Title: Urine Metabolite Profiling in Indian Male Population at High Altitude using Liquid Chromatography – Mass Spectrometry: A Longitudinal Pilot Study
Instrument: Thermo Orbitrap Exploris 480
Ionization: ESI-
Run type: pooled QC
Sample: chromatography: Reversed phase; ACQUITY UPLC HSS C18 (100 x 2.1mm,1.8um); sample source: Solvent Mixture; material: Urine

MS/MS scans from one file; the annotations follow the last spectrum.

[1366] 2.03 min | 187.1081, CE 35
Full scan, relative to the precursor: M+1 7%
100.0764 100 C5H10NO-
187.1081 75 C8H15N2O3- (precursor)
145.0979 23 C6H13N2O2-
103.0510 20 C3H7N2O2-
125.0968 9
125.0241 8
101.0800 7
59.0136 4 C2H3O2-
58.0296 3
83.0498 2
143.0707 2
143.1183 1
156.0303 1
116.0714 1
126.0921 1
86.0528 1
146.1008 1
169.0485 1
83.9649 1
81.0079 1
61.0573 1
[1367] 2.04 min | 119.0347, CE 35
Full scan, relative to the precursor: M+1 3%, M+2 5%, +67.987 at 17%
119.0347 100 C4H7O4- (precursor)
75.0085 68 C2H3O3-
59.0137 40 C2H3O2-
56.9980 15 C2HO2-
73.0293 10 C3H5O2-
72.9929 8 C2HO3-
44.9982 5 CHO2-
43.0189 5 C2H3O-
101.0240 4 C4H5O3-
57.0344 4 C3H5O-
47.0137 2
55.0188 2
76.0118 1
71.0135 1
[1369] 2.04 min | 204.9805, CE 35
125.0240 100 C6H5O3-
87.0084 13 C3H3O3-
204.9805 10 C6H5O6S- (precursor)
99.0448 8
71.0500 7
101.0241 7 C4H5O3-
126.0274 5
123.0085 2
79.9570 2
143.0343 1
81.0344 1
187.0244 1
[1372] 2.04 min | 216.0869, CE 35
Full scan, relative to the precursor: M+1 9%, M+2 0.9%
144.0298 100 C5H6NO4-
72.0089 14 C2H2NO2-
100.0401 13 C4H6NO2-
145.0332 6
96.9598 2
180.0523 1
72.0452 1
[1373] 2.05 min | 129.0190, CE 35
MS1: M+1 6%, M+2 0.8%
85.0292 100 C4H5O2-
129.0191 16 C5H5O4- (precursor)
86.0326 4
113.9957 3
58.0296 1
88.0402 1
[1374] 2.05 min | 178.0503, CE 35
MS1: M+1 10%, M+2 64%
134.0608 100 C8H8NO-
178.0504 51 C9H8NO3- (precursor)
86.0608 21
75.0085 19 C2H3O3-
63.9623 17
135.0643 7
72.9928 5 C2HO3-
64.9700 5
56.0140 5 C2H2NO-
85.0290 5 C4H5O2-
56.9980 4 C2HO2-
76.0119 4
59.0136 3
74.0007 3
132.0451 3
46.9960 3
87.0086 2
112.0161 2
77.0126 2
86.0325 2
114.0920 2
73.9962 1
[1375] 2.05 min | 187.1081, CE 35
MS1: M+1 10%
100.0764 100 C5H10NO-
187.1081 74 C8H15N2O3- (precursor)
145.0978 29 C6H13N2O2-
103.0510 24 C3H7N2O2-
125.0969 11
125.0241 11
59.0137 5 C2H3O2-
101.0797 5
58.0296 5 C2H4NO-
143.0708 4
143.1184 4
146.1013 2
115.0399 2
125.0605 2
81.0343 2
86.0245 2
71.0500 2
146.0818 2
116.0714 2
126.1000 1
58.9869 1
64.8974 1
[1376] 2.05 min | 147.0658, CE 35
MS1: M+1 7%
147.0659 100 C6H11O4- (precursor)
71.0500 54 C4H7O-
59.0137 47 C2H3O2-
101.0605 16 C5H9O2-
129.0555 11 C6H9O3-
87.0449 8 C4H7O2-
85.0292 7 C4H5O2-
43.0189 7 C2H3O-
57.0345 7 C3H5O-
73.0293 5 C3H5O2-
44.9981 4 CHO2-
129.0189 4
83.0499 4 C5H7O-
85.0655 3 C5H9O-
87.0084 3 C3H3O3-
103.0397 2
99.0449 2
71.0136 2
55.0189 2
75.0085 2
99.0085 1
72.0534 1
[1378] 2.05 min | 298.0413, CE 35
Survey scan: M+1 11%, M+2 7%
78.9856 100 CH3O2S-
162.0226 11 C5H8NO3S-
63.9623 5
187.1082 4
168.9993 4
84.0452 4
123.0449 2
96.9599 2
213.0874 1
230.1137 1
218.9958 1
113.0238 1
68.0037 1
159.1324 1
[1380] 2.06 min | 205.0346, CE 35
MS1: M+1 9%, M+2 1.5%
125.0240 100 C6H5O3-
87.0084 15 C3H3O3-
71.0500 9 C4H7O-
99.0448 9 C5H7O2-
101.0241 7 C4H5O3-
126.0274 6
205.0345 4 C7H9O7- (precursor)
79.9571 2
123.0084 2
187.0243 1 C7H7O6-
143.0343 1 C6H7O4-
81.0343 1 C5H5O-
[1382] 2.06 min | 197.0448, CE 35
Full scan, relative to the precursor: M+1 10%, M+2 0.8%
138.0319 100 C7H6O3-•
137.0240 79 C7H5O3-
197.0449 26 C9H9O5- (precursor)
162.8385 9
139.0352 7
151.0608 4
160.8416 4
154.0493 4
44.9982 3
153.0918 3
127.0507 2
74.0245 2
176.0972 1
97.0408 1
57.9621 1
55.9322 1
[1384] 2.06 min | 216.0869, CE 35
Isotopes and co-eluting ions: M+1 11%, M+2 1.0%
144.0298 100 C5H6NO4-
72.0088 13 C2H2NO2-
100.0400 12 C4H6NO2-
145.0331 5
180.0521 3
96.9598 2
136.0764 2
72.0453 1
216.0871 1 C9H14NO5- (precursor)
71.0500 1
[1385] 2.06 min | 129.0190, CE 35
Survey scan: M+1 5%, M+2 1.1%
85.0292 100 C4H5O2-
129.0190 17 C5H5O4- (precursor)
86.0325 5
113.9956 3
88.0401 2
58.0296 1
[1386] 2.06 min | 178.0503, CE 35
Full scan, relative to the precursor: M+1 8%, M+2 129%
134.0608 100 C8H8NO-
178.0504 49 C9H8NO3- (precursor)
86.0608 29
75.0085 28 C2H3O3-
63.9623 20
72.9928 9 C2HO3-
85.0293 7 C4H5O2-
135.0642 7
76.0118 6
56.9980 6 C2HO2-
86.0326 4
132.0451 4 C8H6NO-
46.9960 4
74.0007 4
48.9918 3
64.9701 3
58.0015 3
77.0395 2
59.0135 2
173.8771 2
77.0129 2
136.0338 2
[1387] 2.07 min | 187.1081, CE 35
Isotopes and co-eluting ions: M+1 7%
100.0764 100 C5H10NO-
187.1080 71 C8H15N2O3- (precursor)
145.0979 36 C6H13N2O2-
103.0510 21 C3H7N2O2-
125.0241 21
125.0968 16
58.0296 10 C2H4NO-
59.0137 9 C2H3O2-
143.1188 6 C7H15N2O-
143.0710 5 C7H11O3-
101.0799 4
125.0603 3
71.0500 3
99.0448 3
74.0244 3
146.0819 3
81.0341 2
169.0854 2
144.0662 2
108.0449 2
116.0715 2
113.9620 2
[1389] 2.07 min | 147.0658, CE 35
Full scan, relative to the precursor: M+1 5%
147.0659 100 C6H11O4- (precursor)
59.0137 87 C2H3O2-
71.0500 70 C4H7O-
101.0605 21 C5H9O2-
57.0344 16 C3H5O-
129.0555 14 C6H9O3-
85.0292 14 C4H5O2-
87.0449 13 C4H7O2-
43.0189 11 C2H3O-
83.0500 8 C5H7O-
73.0293 8 C3H5O2-
87.0085 6 C3H3O3-
44.9982 6 CHO2-
75.0087 5 C2H3O3-
129.0193 5
71.0136 4 C3H3O2-
85.0656 4 C5H9O-
55.0189 4 C3H3O-
72.0534 3
41.0033 3
103.0397 2
67.0552 2
[1391] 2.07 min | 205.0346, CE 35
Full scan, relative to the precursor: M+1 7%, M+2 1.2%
125.0240 100 C6H5O3-
87.0084 15 C3H3O3-
101.0241 9 C4H5O3-
99.0448 8 C5H7O2-
71.0500 8 C4H7O-
126.0274 6
205.0347 4 C7H9O7- (precursor)
81.0343 2 C5H5O-
143.0345 1 C6H7O4-
187.0240 1 C7H7O6-
123.0083 1
79.9571 1
[1394] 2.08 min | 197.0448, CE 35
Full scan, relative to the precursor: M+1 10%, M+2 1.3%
138.0320 100 C7H6O3-•
137.0240 75 C7H5O3-
197.0449 20 C9H9O5- (precursor)
139.0352 7
162.8383 7
151.0609 4
154.0491 3
160.8419 3
44.9982 2
127.0513 2
153.0554 1
140.0463 1
169.0721 1
153.0916 1
89.0240 1
74.0245 1
[1396] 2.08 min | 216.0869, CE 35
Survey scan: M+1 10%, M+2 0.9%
144.0298 100 C5H6NO4-
72.0088 14 C2H2NO2-
100.0400 12 C4H6NO2-
136.0763 7 C8H10NO-
180.0521 5
145.0331 5
96.9598 4
72.0452 1
79.9570 1
71.0500 1
[1398] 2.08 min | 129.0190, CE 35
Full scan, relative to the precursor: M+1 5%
85.0292 100 C4H5O2-
129.0190 17 C5H5O4- (precursor)
86.0326 4
113.9956 3
88.0400 3
58.0296 2

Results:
1366 (187.1081): Likely formula C8H16N2O3 ([M-H]-, ion C8H15N2O3-). Likely class: Carboxylic acids and derivatives.
Chance of each structure for C8H16N2O3 [M-H]-: 2-amino-3-(pentanoylamino)propanoic acid, CCCCC(=O)NCC(N)C(=O)O: 0.13 | other: 0.87
1367 (119.0347): Ion formula C4H7O4-; adduct and structure open.
1369 (204.9805): Likely formula C6H6O6S ([M-H]-, ion C6H5O6S-). Likely class: Organic sulfuric acids and derivatives.
Chance of each structure for C6H6O6S [M-H]-: Pyrogallol-2-O-sulfate, O=S(=O)(O)Oc1c(O)cccc1O: 0.06 | 4-hydroxycatechol sulfate, O=S(=O)(O)Oc1cc(O)ccc1O: 0.06 | Pyrogallol-1-O-sulphate, O=S(=O)(O)Oc1cccc(O)c1O: 0.04 | (3,4-dihydroxyphenyl) hydrogen sulfate, O=S(=O)(O)Oc1ccc(O)c(O)c1 (in silico): 0.04 | other: 0.80
1372 (216.0869): Likely formula C9H15NO5 ([M-H]-, ion C9H14NO5-).
1373 (129.0190): Likely formula C5H6O4 ([M-H]-, ion C5H5O4-).
Chance of each structure for C5H6O4 [M-H]-: Itaconic acid, C=C(CC(=O)O)C(=O)O: 0.39 | O=C1CCC(C(=O)O)O1: 0.07 | 3-hydroxy-4-oxopent-2-enoic acid, CC(=O)C(O)=CC(=O)O: 0.07 | other: 0.47
1374 (178.0503): Ion formula C9H8NO3-; adduct and structure open.
1375 (187.1081): Likely formula C8H16N2O3 ([M-H]-, ion C8H15N2O3-).
Chance of each structure for C8H16N2O3 [M-H]-: 2-amino-3-(pentanoylamino)propanoic acid, CCCCC(=O)NCC(N)C(=O)O: 0.13 | other: 0.87
1376 (147.0658): Ion formula C6H11O4-; adduct and structure open.
1378 (298.0413): Likely formula C9H17NO6S2 ([M-H]-, ion C9H16NO6S2-).
Chance of each structure for C9H17NO6S2 [M-H]-: CC(=O)NC(CSCCC(O)S(C)(=O)=O)C(=O)O (in silico): 0.13 | other: 0.87
1380 (205.0346): [M-H]-, C7H10O7, OC(=O)CC(O)(C(=O)O)C(C)C(=O)O, 2-methylcitrate [level 2]
1382 (197.0448): Ion formula C9H9O5-; adduct and structure open.
1384 (216.0869): Likely formula C9H15NO5 ([M-H]-, ion C9H14NO5-).
1385 (129.0190): Likely formula C5H6O4 ([M-H]-, ion C5H5O4-).
Chance of each structure for C5H6O4 [M-H]-: Itaconic acid, C=C(CC(=O)O)C(=O)O: 0.39 | O=C1CCC(C(=O)O)O1: 0.07 | 3-hydroxy-4-oxopent-2-enoic acid, CC(=O)C(O)=CC(=O)O: 0.07 | other: 0.47
1386 (178.0503): Ion formula C9H8NO3-; adduct and structure open.
1387 (187.1081): Likely formula C8H16N2O3 ([M-H]-, ion C8H15N2O3-).
Chance of each structure for C8H16N2O3 [M-H]-: 2-amino-3-(pentanoylamino)propanoic acid, CCCCC(=O)NCC(N)C(=O)O: 0.13 | other: 0.87
1389 (147.0658): Ion formula C6H11O4-; adduct and structure open.
1391 (205.0346): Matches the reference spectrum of 2-methylcitrate. Formula C7H10O7, ion [M-H]-, structure CC(C(=O)O)C(O)(CC(=O)O)C(=O)O.
1394 (197.0448): Ion formula C9H9O5-; adduct and structure open.
1396 (216.0869): Likely formula C9H15NO5 ([M-H]-, ion C9H14NO5-).
1398 (129.0190): Likely formula C5H6O4 ([M-H]-, ion C5H5O4-).
Chance of each structure for C5H6O4 [M-H]-: Itaconic acid, C=C(CC(=O)O)C(=O)O: 0.39 | O=C1CCC(C(=O)O)O1: 0.07 | 3-hydroxy-4-oxopent-2-enoic acid, CC(=O)C(O)=CC(=O)O: 0.07 | other: 0.47
